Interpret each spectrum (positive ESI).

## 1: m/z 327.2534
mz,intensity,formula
79.055,33,C6H7+
81.071,65,C6H9+
83.086,29,C6H11+
93.070,58,C7H9+
95.086,93,C7H11+
107.086,59,C8H11+
109.102,55,C8H13+
121.102,62,C9H13+
133.101,37,C10H13+
135.117,56,C10H15+
147.117,29,C11H15+
149.133,31,C11H17+
277.216,100,C18H29O2+
295.227,81,C18H31O3+
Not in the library, but it fragments like methyl (2E,6E,10R)-10,11-dihydroxy-3,7,11-trimethyldodeca-2,6-dienoate (COC(=O)C=C(C)CCC=C(C)CCC(O)C(C)(C)O) offset by +42.0470 = +C3H6. (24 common, 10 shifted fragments) That gives C19H34O4 ([M+H]+). The link is tentative. tR 9.1 min.

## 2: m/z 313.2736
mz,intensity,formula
81.071,63,C6H9+
83.086,58,C6H11+
95.086,66,C7H11+
97.102,63,C7H13+
109.102,48,C8H13+
121.101,35,C9H13+
123.117,28,C9H15+
133.101,39,C10H13+
135.117,27,C10H15+
147.117,33,C11H15+
149.133,31,C11H17+
161.133,33,C12H17+
245.226,100,C18H29+
263.237,91,C18H31O+
The ion is C19H37O3+. tR 9.2 min.

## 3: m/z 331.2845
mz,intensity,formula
81.070,54,C6H9+
83.086,55,C6H11+
95.086,56,C7H11+
97.102,59,C7H13+
109.102,42,C8H13+
121.101,31,C9H13+
123.117,26,C9H15+
133.101,33,C10H13+
135.117,26,C10H15+
147.117,27,C11H15+
149.133,29,C11H17+
161.133,29,C12H17+
245.226,100,C18H29+
263.237,95,C18H31O+
C19H39O4+; most likely C19H38O4 as [M+H]+. No structure assigned. Class: Fatty Acyls. tR 9.2 min.
Possible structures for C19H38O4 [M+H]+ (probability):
  methyl 10,18-dihydroxyoctadecanoate, COC(=O)CCCCCCCCC(O)CCCCCCCCO (17%)
  methyl 9,18-dihydroxyoctadecanoate, COC(=O)CCCCCCCC(O)CCCCCCCCCO (16%)
  methyl 9,10-dihydroxyoctadecanoate, CCCCCCCCC(O)C(O)CCCCCCCC(=O)OC (6%)
  other (61%)

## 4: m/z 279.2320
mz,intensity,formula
79.055,16,C6H7+
81.070,96,C6H9+
93.070,25,C7H9+
95.086,100,C7H11+
107.086,22,C8H11+
109.102,58,C8H13+
121.101,35,C9H13+
123.117,29,C9H15+
135.117,28,C10H15+
147.117,18,C11H15+
161.132,18,C12H17+
243.211,17,C18H27+
261.221,40,C18H29O+
279.232,96,precursor
The ion is C18H31O2+. Class: Fatty Acyls. tR 9.2 min.

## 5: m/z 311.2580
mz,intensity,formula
81.071,92,C6H9+
83.086,16,C6H11+
93.070,20,C7H9+
95.086,100,C7H11+
107.086,20,C8H11+
109.102,59,C8H13+
121.101,33,C9H13+
123.117,28,C9H15+
133.101,16,C10H13+
135.117,25,C10H15+
147.117,21,C11H15+
161.133,24,C12H17+
261.221,25,C18H29O+
279.232,32,C18H31O2+
The ion is C19H35O3+. tR 9.2 min.

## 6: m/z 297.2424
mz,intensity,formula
81.071,68,C6H9+
93.070,19,C7H9+
95.086,79,C7H11+
97.102,13,C7H13+
107.086,19,C8H11+
109.102,48,C8H13+
121.101,27,C9H13+
123.117,24,C9H15+
135.117,21,C10H15+
147.117,13,C11H15+
243.211,13,C18H27+
261.221,36,C18H29O+
279.232,100,C18H31O2+
297.242,49,precursor
The ion is C18H33O3+. tR 9.2 min.

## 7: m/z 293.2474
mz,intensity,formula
81.071,96,C6H9+
95.086,100,C7H11+
109.102,56,C8H13+
121.101,23,C9H13+
123.117,29,C9H15+
133.101,15,C10H13+
135.117,21,C10H15+
141.091,17,C8H13O2+
147.117,20,C11H15+
151.112,16,C10H15O+
161.133,19,C12H17+
243.211,19,C18H27+
261.221,20,C18H29O+
293.247,17,precursor
C19H33O2+; most likely C19H32O2 as [M+H]+. No structure assigned. Class: Fatty Acyls. tR 9.2 min.

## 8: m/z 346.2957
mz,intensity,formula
81.071,70,C6H9+
93.070,14,C7H9+
95.086,71,C7H11+
107.086,14,C8H11+
109.102,53,C8H13+
121.101,27,C9H13+
123.117,35,C9H15+
135.117,20,C10H15+
147.117,15,C11H15+
161.133,18,C12H17+
243.211,18,C18H27+
261.221,44,C18H29O+
279.232,100,C18H31O2+
297.242,21,C18H33O3+
C19H40NO4+; most likely C19H36O4 as [M+NH4]+. No structure assigned. tR 9.2 min.

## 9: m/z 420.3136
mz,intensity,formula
123.046,5,
147.046,5,
149.062,10,
152.073,4,
161.060,10,C10H9O2+
164.071,14,C9H10NO2+
165.055,4,C9H9O3+
175.076,5,C11H11O2+
193.050,13,C10H9O4+
195.065,5,C10H11O4+
357.279,6,C24H37O2+
374.306,37,C24H40NO2+
376.322,6,C24H42NO2+
420.310,100,precursor
C25H42NO4+; most likely C25H41NO4 as [M+H]+. No structure assigned. tR 9.2 min.
Possible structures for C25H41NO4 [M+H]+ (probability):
  CCCCCCCCCCCCCCCC1NC(C(=O)O)Cc2cc(O)c(O)cc21 (in silico) (16%)
  other (84%)

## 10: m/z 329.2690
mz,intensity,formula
81.071,61,C6H9+
93.070,15,C7H9+
95.086,64,C7H11+
107.086,15,C8H11+
109.102,45,C8H13+
121.102,23,C9H13+
123.117,26,C9H15+
135.117,18,C10H15+
147.117,15,C11H15+
161.133,15,C12H17+
243.211,14,C18H27+
261.222,40,C18H29O+
279.232,100,C18H31O2+
297.242,12,C18H33O3+
C19H37O4+; most likely C19H36O4 as [M+H]+. No structure assigned. tR 9.2 min.

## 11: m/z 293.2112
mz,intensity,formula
79.055,39,C6H7+
81.071,64,C6H9+
93.070,34,C7H9+
95.086,64,C7H11+
107.086,56,C8H11+
109.102,44,C8H13+
119.086,28,C9H11+
121.102,30,C9H13+
133.101,30,C10H13+
147.117,32,C11H15+
149.096,71,C10H13O+
151.112,34,C10H15O+
275.201,100,C18H27O2+
293.211,47,precursor
The ion is C18H29O3+. tR 9.2 min.

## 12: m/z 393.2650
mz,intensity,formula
81.071,3,C6H9+
93.071,2,C7H9+
95.086,2,C7H11+
99.081,2,C6H11O+
107.086,2,C8H11+
109.102,2,C8H13+
131.086,1,C10H11+
133.101,1,C10H13+
147.081,1,C10H11O+
231.175,4,C16H23O+
329.248,1,C22H33O2+
357.242,2,C23H33O3+
375.336,2,
393.262,100,precursor
Precursor ion composition C23H37O5+; no structure assigned. tR 9.3 min.

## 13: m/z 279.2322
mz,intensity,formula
79.055,12,C6H7+
81.071,100,C6H9+
93.070,19,C7H9+
95.086,98,C7H11+
107.086,16,C8H11+
109.102,47,C8H13+
121.102,18,C9H13+
123.117,28,C9H15+
135.117,17,C10H15+
137.133,19,C10H17+
173.133,12,
243.211,15,C18H27+
261.221,17,C18H29O+
279.232,67,precursor
The ion is C18H31O2+. tR 9.3 min.

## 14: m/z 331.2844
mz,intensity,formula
81.071,54,C6H9+
83.086,54,C6H11+
95.086,53,C7H11+
97.102,55,C7H13+
109.102,41,C8H13+
111.117,25,C8H15+
121.101,31,C9H13+
133.101,31,C10H13+
135.117,25,C10H15+
147.117,29,C11H15+
149.133,27,
161.133,29,C12H17+
245.226,100,C18H29+
263.237,97,C18H31O+
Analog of Neodihydroprotolichesterinic acid (CC1C(=O)OC(CCCCCCCCCC(C)(C)C)C1C(=O)O); mass difference +4.0313, +H4. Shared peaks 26, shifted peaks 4. Ion C19H39O4+, neutral C19H38O4. The link is tentative. tR 9.3 min.

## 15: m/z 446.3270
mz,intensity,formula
95.086,4,C7H11+
123.044,4,C7H7O2+
137.060,4,C8H9O2+
147.044,5,C9H7O2+
149.060,7,C9H9O2+
152.071,4,C8H10NO2+
161.060,10,C10H9O2+
164.071,12,C9H10NO2+
165.055,4,C9H9O3+
173.060,15,C11H9O2+
175.076,5,C11H11O2+
193.050,8,C10H9O4+
400.321,32,C26H42NO2+
446.327,100,precursor
The ion is C27H44NO4+. tR 9.3 min.

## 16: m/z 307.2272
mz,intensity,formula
81.071,27,C6H9+
91.055,18,C7H7+
93.070,21,C7H9+
95.050,19,C6H7O+
95.086,24,C7H11+
107.086,22,C8H11+
119.086,20,C9H11+
121.102,20,C9H13+
131.086,18,C10H11+
133.101,26,C10H13+
145.101,19,C11H13+
151.112,30,C10H15O+
275.201,100,C18H27O2+
307.228,44,precursor
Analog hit: FA 18:2;O3 | [M+H-2H2O]+ | delta +14.0157 | +CH2. 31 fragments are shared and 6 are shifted. Ion formula C19H31O3+. Probably one more CH2 (methylated form or homolog); the site is not known. The link is tentative. tR 9.3 min.

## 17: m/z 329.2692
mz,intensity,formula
81.071,69,C6H9+
83.086,17,C6H11+
93.070,19,C7H9+
95.086,71,C7H11+
107.086,19,C8H11+
109.102,46,C8H13+
121.102,28,C9H13+
123.117,26,C9H15+
135.117,23,C10H15+
147.117,23,C11H15+
243.211,23,C18H27+
261.221,35,C18H29O+
279.232,100,C18H31O2+
311.258,17,C19H35O3+
C19H37O4+; most likely C19H36O4 as [M+H]+. No structure assigned. tR 9.3 min.

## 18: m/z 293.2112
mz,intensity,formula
79.055,25,C6H7+
81.071,94,C6H9+
93.070,32,C7H9+
95.050,35,C6H7O+
95.086,89,C7H11+
107.086,30,C8H11+
109.102,46,C8H13+
121.102,26,C9H13+
133.101,23,C10H13+
151.112,76,C10H15O+
163.112,26,C11H15O+
177.128,24,C12H17O+
275.201,64,C18H27O2+
293.210,100,precursor
The ion is C18H29O3+. tR 9.3 min.

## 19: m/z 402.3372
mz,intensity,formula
83.086,5,C6H11+
97.102,6,C7H13+
123.044,6,C7H7O2+
131.049,9,C9H7O+
137.060,10,C8H9O2+
145.065,6,C10H9O+
149.060,64,C9H9O2+
161.060,13,C10H9O2+
163.075,23,C10H11O2+
175.076,9,C11H11O2+
189.091,6,C12H13O2+
203.107,5,C13H15O2+
385.310,8,C26H41O2+
402.337,100,precursor
The ion is C26H44NO2+. tR 9.3 min.

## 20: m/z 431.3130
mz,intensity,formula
95.086,6,C7H11+
97.102,6,C7H13+
106.050,47,C3H8NO3+
116.035,17,C4H6NO3+
121.102,5,C9H13+
145.061,100,C5H9N2O3+
163.072,10,C5H11N2O4+
251.237,20,C17H31O+
280.264,15,C18H34NO+
298.274,14,C18H36NO2+
326.269,31,C19H36NO3+
361.293,5,
395.291,14,C22H39N2O4+
413.302,28,C22H41N2O5+
C22H43N2O6+; most likely C22H42N2O6 as [M+H]+. No structure assigned. tR 9.4 min.
Possible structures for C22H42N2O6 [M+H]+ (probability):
  N-3-hydroxy-13-methyl-hexadecanoyl glycyl-serine, CC(C)CCCCCCCCCCCC(O)CC(=O)NCC(=O)NC(CO)C(=O)O (30%)
  CCCCCCCCCCCCCCC(O)CC(=O)NCC(=O)NC(CO)C(=O)O (in silico) (3%)
  CCCC(C)CCCCCCCCCC(O)CC(=O)NCC(=O)NC(CO)C(=O)O (3%)
  other (64%)

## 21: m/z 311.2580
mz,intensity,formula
81.071,60,C6H9+
93.070,19,C7H9+
95.086,62,C7H11+
97.102,20,C7H13+
99.081,42,C6H11O+
107.086,24,C8H11+
109.102,40,C8H13+
121.101,20,C9H13+
123.117,18,C9H15+
135.117,25,C10H15+
147.117,41,C11H15+
243.211,24,C18H27+
261.221,37,C18H29O+
279.232,100,C18H31O2+
The ion is C19H35O3+. tR 9.4 min.

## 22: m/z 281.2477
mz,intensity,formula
81.071,66,C6H9+
83.086,90,C6H11+
95.086,68,C7H11+
97.102,100,C7H13+
109.102,46,C8H13+
111.117,44,C8H15+
121.102,39,C9H13+
133.101,40,C10H13+
135.117,31,C10H15+
147.117,32,C11H15+
149.133,30,C11H17+
245.226,52,C18H29+
263.237,45,C18H31O+
281.247,32,precursor
The ion is C18H33O2+. Class: Fatty Acyls. tR 9.4 min.

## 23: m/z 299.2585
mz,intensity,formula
81.071,64,C6H9+
83.086,88,C6H11+
95.086,71,C7H11+
97.102,100,C7H13+
107.086,28,C8H11+
109.102,45,C8H13+
111.117,42,C8H15+
121.101,40,C9H13+
133.101,30,C10H13+
135.117,33,C10H15+
147.117,25,C11H15+
149.133,32,C11H17+
245.226,39,C18H29+
263.237,43,C18H31O+
The ion is C18H35O3+. tR 9.4 min.

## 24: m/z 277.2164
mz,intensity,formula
79.055,34,C6H7+
81.071,36,C6H9+
91.055,16,C7H7+
93.070,68,C7H9+
95.086,32,C7H11+
105.070,17,C8H9+
107.086,46,C8H11+
119.086,18,C9H11+
121.102,49,C9H13+
133.101,17,C10H13+
135.117,54,C10H15+
149.133,25,C11H17+
179.143,35,C12H19O+
277.216,100,precursor
The ion is C18H29O2+. tR 9.5 min.

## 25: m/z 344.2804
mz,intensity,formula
79.055,35,C6H7+
81.070,80,C6H9+
83.086,32,C6H11+
93.070,66,C7H9+
95.086,54,C7H11+
107.086,47,C8H11+
109.102,79,C8H13+
119.086,34,C9H11+
121.101,41,C9H13+
125.096,35,C8H13O+
139.112,43,C9H15O+
155.107,46,C9H15O2+
173.117,78,C9H17O3+
277.216,100,C18H29O2+
The ion is C19H38NO4+. Class: Fatty Acyls. tR 9.5 min.

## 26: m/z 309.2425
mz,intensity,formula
79.055,28,C6H7+
81.071,46,C6H9+
83.086,21,C6H11+
93.070,48,C7H9+
95.086,37,C7H11+
97.102,32,C7H13+
107.086,45,C8H11+
109.102,35,C8H13+
121.101,29,C9H13+
125.096,37,C8H13O+
133.101,22,C10H13+
135.117,28,C10H15+
147.117,23,C11H15+
277.216,100,C18H29O2+
The ion is C19H33O3+. tR 9.5 min.

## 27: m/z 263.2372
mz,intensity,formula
81.071,52,C6H9+
93.070,13,C7H9+
95.086,55,C7H11+
109.102,42,C8H13+
119.086,14,C9H11+
121.101,19,C9H13+
123.117,20,C9H15+
133.101,21,C10H13+
135.117,15,C10H15+
147.117,16,C11H15+
149.133,15,C11H17+
161.133,15,C12H17+
245.227,61,C18H29+
263.237,100,precursor
The ion is C18H31O+. tR 9.5 min.

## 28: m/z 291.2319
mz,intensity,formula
79.055,33,C6H7+
81.071,40,C6H9+
93.070,74,C7H9+
95.086,37,C7H11+
107.086,51,C8H11+
119.086,30,C9H11+
121.102,48,C9H13+
133.101,26,C10H13+
135.117,43,C10H15+
147.117,28,C11H15+
149.133,37,C11H17+
161.133,28,C12H17+
163.148,25,C12H19+
291.232,100,precursor
The ion is C19H31O2+. Class: Fatty Acyls. tR 9.5 min.

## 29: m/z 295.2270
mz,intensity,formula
79.055,20,C6H7+
81.034,21,C5H5O+
81.071,34,C6H9+
93.070,32,C7H9+
95.050,28,C6H7O+
95.086,16,C7H11+
105.070,17,C8H9+
107.086,28,C8H11+
109.102,18,C8H13+
133.101,23,C10H13+
147.117,18,C11H15+
151.112,61,C10H15O+
161.133,19,C12H17+
277.216,100,C18H29O2+
The ion is C18H31O3+. Class: Fatty Acyls. tR 9.5 min.

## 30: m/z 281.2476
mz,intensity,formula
81.071,59,C6H9+
83.086,85,C6H11+
95.086,70,C7H11+
97.102,100,C7H13+
109.102,48,C8H13+
111.117,46,C8H15+
119.086,29,C9H11+
121.101,35,C9H13+
133.101,44,C10H13+
147.117,36,C11H15+
161.133,33,
175.148,30,
245.226,82,C18H29+
263.237,57,C18H31O+
The ion is C18H33O2+. tR 9.5 min.

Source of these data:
Species: Mus musculus
Instrument: Q Exactive
Study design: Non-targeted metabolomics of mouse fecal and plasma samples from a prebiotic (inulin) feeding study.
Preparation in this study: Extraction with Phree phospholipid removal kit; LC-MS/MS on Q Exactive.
This injection: treatment: inulin prebiotic; extract: Phree phospholipid removal kit; material: feces
Title: Plasma and Fecal Samples
Accession: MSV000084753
